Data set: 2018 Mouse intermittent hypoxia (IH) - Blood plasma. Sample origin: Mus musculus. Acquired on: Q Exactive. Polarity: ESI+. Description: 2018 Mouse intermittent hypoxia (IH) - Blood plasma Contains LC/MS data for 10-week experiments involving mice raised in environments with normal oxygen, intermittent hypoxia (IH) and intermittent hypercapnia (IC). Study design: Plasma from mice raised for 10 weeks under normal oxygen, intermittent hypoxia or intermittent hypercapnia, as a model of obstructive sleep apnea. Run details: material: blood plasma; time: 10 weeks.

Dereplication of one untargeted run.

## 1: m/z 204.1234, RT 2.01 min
mz 79.054; abundance 13; label C6H7+
mz 81.070; abundance 29; label C6H9+
mz 85.029; abundance 26; label C4H5O2+
mz 95.086; abundance 23; label C7H11+
mz 105.070; abundance 8; label C8H9+ (CH9NO4 lost)
mz 109.065; abundance 24; label C7H9O+ (C2H9NO3 lost)
mz 123.081; abundance 100; label C8H11O+ (CH7NO3 lost)
mz 124.084; abundance 12
mz 126.055; abundance 9
mz 127.076; abundance 8; label C7H11O2+ (C2H7NO2 lost)
mz 130.050; abundance 17
mz 137.060; abundance 69; label C8H9O2+ (CH9NO2 lost)
mz 138.056; abundance 5
mz 141.091; abundance 54; label C8H13O2+ (CH5NO2 lost)
mz 146.060; abundance 28
mz 151.076; abundance 37; label C9H11O2+ (2 H2O + NH3 lost)
mz 163.003; abundance 4
mz 169.086; abundance 43; label C9H13O3+ (H2O + NH3 lost)
mz 187.097; abundance 94; label C9H15O4+ (NH3 lost)
mz 188.071; abundance 48
mz 188.101; abundance 10
mz 204.124; abundance 13; label C9H18NO4+ precursor
Assignment: Composition C9H18NO4+; not identified further. Confidence 1.00.

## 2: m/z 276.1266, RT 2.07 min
mz 79.054; abundance 5; label C6H7+
mz 91.054; abundance 12; label C7H7+
mz 93.070; abundance 29; label C7H9+
mz 107.049; abundance 9; label C7H7O+
mz 107.086; abundance 8; label C8H11+
mz 117.070; abundance 21; label C9H9+
mz 119.086; abundance 3
mz 121.065; abundance 30; label C8H9O+
mz 135.081; abundance 83; label C9H11O+
mz 136.084; abundance 9
mz 145.065; abundance 7; label C10H9O+
mz 153.091; abundance 20; label C9H13O2+
mz 163.075; abundance 100; label C10H11O2+
mz 164.079; abundance 10
mz 181.086; abundance 85; label C10H13O3+ (C2H9NOS lost)
mz 182.090; abundance 13
mz 199.097; abundance 48; label C10H15O4+ (C2H7NS lost)
mz 200.101; abundance 3
mz 241.089; abundance 6; label C12H17O3S+ (H2O + NH3 lost)
mz 259.100; abundance 58; label C12H19O4S+ (NH3 lost)
mz 260.103; abundance 8
mz 276.127; abundance 18; label C12H22NO4S+ precursor
Assignment: C12H22NO4S+; most likely C12H18O4S as [M+NH4]+. No structure assigned. Confidence 0.93.

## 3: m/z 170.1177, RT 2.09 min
mz 55.055; abundance 35; label C4H7+
mz 67.055; abundance 23; label C5H7+
mz 72.045; abundance 38; label C3H6NO+ (C6H10O lost)
mz 79.054; abundance 39; label C6H7+ (C3H9NO2 lost)
mz 81.070; abundance 14; label C6H9+ (C3H7NO2 lost)
mz 83.086; abundance 69; label C6H11+ (C3H5NO2 lost)
mz 86.060; abundance 13
mz 88.953; abundance 41
mz 89.071; abundance 59
mz 93.070; abundance 26; label C7H9+ (C2H7NO2 lost)
mz 97.101; abundance 83; label C7H13+ (C2H3NO2 lost)
mz 107.086; abundance 96; label C8H11+ (CH5NO2 lost)
mz 109.101; abundance 15
mz 111.081; abundance 25; label C7H11O+ (C2H5NO lost)
mz 124.112; abundance 43; label C8H14N+ (CH2O2 lost)
mz 125.096; abundance 100; label C8H13O+ (CH3NO lost)
mz 128.951; abundance 15
mz 135.081; abundance 44; label C9H11O+ (H2O + NH3 lost)
mz 142.123; abundance 25
mz 146.962; abundance 12
mz 153.091; abundance 37; label C9H13O2+ (NH3 lost)
mz 170.118; abundance 59; label C9H16NO2+ precursor
Assignment: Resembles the [M+H-H2O]+ spectrum of Azelaic acid (O=C(O)CCCCCCCC(=O)O, m/z 171.1016); the precursor differs by +HN -O. Ion formula C9H16NO2+. Suggests O replaced by NH (such as acid to amide). The link is tentative.

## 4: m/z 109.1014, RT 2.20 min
mz 55.055; abundance 7; label C4H7+ (C4H6 lost)
mz 65.039; abundance 2
mz 67.055; abundance 100; label C5H7+ (C3H6 lost)
mz 68.058; abundance 6
mz 69.070; abundance 3
mz 77.999; abundance 2
mz 79.054; abundance 5; label C6H7+ (C2H6 lost)
mz 80.062; abundance 1
mz 81.070; abundance 31; label C6H9+ (C2H4 lost)
mz 82.065; abundance 1
mz 82.073; abundance 2
mz 87.004; abundance 18
mz 96.009; abundance 2
mz 107.086; abundance 4
mz 109.101; abundance 93; label C8H13+ precursor
Assignment: Composition C8H13+; not identified further. Confidence 1.00.

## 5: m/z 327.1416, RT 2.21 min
mz 59.050; abundance 1; label C3H7O+
mz 73.065; abundance 1; label C4H9O+
mz 89.060; abundance 3; label C4H9O2+
mz 117.091; abundance 2; label C6H13O2+
mz 133.087; abundance 2; label C6H13O3+
mz 283.083; abundance 1
mz 327.141; abundance 100; label C14H24NaO7+ precursor
Assignment: C14H24NaO7+; most likely C14H24O7 as [M+Na]+. No structure assigned. Another ion of the same compound would help confirm this. Confidence 0.92.

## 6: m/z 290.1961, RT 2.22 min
mz 55.055; abundance 7; label C4H7+
mz 69.034; abundance 12; label C4H5O+
mz 79.055; abundance 7; label C6H7+
mz 81.070; abundance 100; label C6H9+
mz 88.076; abundance 10
mz 90.977; abundance 9
mz 95.049; abundance 15; label C6H7O+
mz 97.065; abundance 8; label C6H9O+
mz 99.044; abundance 9; label C5H7O2+
mz 99.081; abundance 9; label C6H11O+
mz 109.065; abundance 9; label C7H9O+
mz 121.029; abundance 10; label C7H5O2+
mz 126.022; abundance 9
mz 127.076; abundance 47; label C7H11O2+
mz 129.055; abundance 10; label C6H9O3+
mz 145.086; abundance 27; label C7H13O3+
mz 151.076; abundance 11; label C9H11O2+
mz 167.034; abundance 14
mz 227.128; abundance 10; label C12H19O4+ (C2H9NO lost)
mz 237.148; abundance 7; label C14H21O3+ (2 H2O + NH3 lost)
mz 261.943; abundance 9
mz 273.133; abundance 45
Assignment: C14H28NO5+; most likely C14H24O5 as [M+NH4]+. No structure assigned. Class: Carboxylic acids and derivatives. Confidence 0.94.

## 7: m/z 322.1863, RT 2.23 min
mz 57.034; abundance 2
mz 67.055; abundance 2
mz 69.034; abundance 26; label C4H5O+
mz 81.034; abundance 8; label C5H5O+
mz 83.049; abundance 13; label C5H7O+
mz 85.029; abundance 4
mz 95.086; abundance 100; label C7H11+
mz 96.089; abundance 9
mz 97.102; abundance 3
mz 99.044; abundance 3
mz 111.044; abundance 13; label C6H7O2+
mz 123.081; abundance 8; label C8H11O+
mz 125.096; abundance 6; label C8H13O+
mz 129.055; abundance 36; label C6H9O3+
mz 141.091; abundance 17; label C8H13O2+
mz 147.066; abundance 4; label C6H11O4+
mz 159.102; abundance 36; label C8H15O3+
mz 175.060; abundance 9; label C7H11O5+
mz 253.036; abundance 10
mz 269.138; abundance 4; label C14H21O5+ (2 H2O + NH3 lost)
mz 287.149; abundance 52; label C14H23O6+ (H2O + NH3 lost)
mz 288.153; abundance 7
Assignment: C14H28NO7+; most likely C14H24O7 as [M+NH4]+. No structure assigned. Confidence 0.99.

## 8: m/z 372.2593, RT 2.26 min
mz 59.050; abundance 15; label C3H7O+
mz 63.020; abundance 4
mz 87.044; abundance 6; label C4H7O2+
mz 89.060; abundance 100; label C4H9O2+
mz 89.875; abundance 4
mz 103.076; abundance 6; label C5H11O2+
mz 103.886; abundance 4
mz 133.086; abundance 57; label C6H13O3+
mz 140.068; abundance 6
mz 147.102; abundance 5; label C7H15O3+
mz 161.117; abundance 4; label C8H17O3+
mz 201.141; abundance 4
mz 202.123; abundance 4
mz 209.138; abundance 4; label C9H21O5+
mz 243.066; abundance 4
mz 273.183; abundance 4
mz 283.147; abundance 5
mz 287.055; abundance 8
mz 316.745; abundance 4
mz 331.045; abundance 14
mz 354.281; abundance 4
mz 355.232; abundance 6; label C16H35O8+ (NH3 lost)
Assignment: C16H38NO8+; most likely C16H34O8 as [M+NH4]+. No structure assigned. Confidence 0.95.
Structure candidates for C16H34O8 [M+NH4]+, most likely first: COCCOCCOCCOCCOCCOCCOCCOC (0.08); CC(O)COC(C)COCCOCCOCCOCCOCCO (in silico) (0.06); OCCCOCCOCCOCCOCCOCCOCCCO (0.04); none of these (0.82)
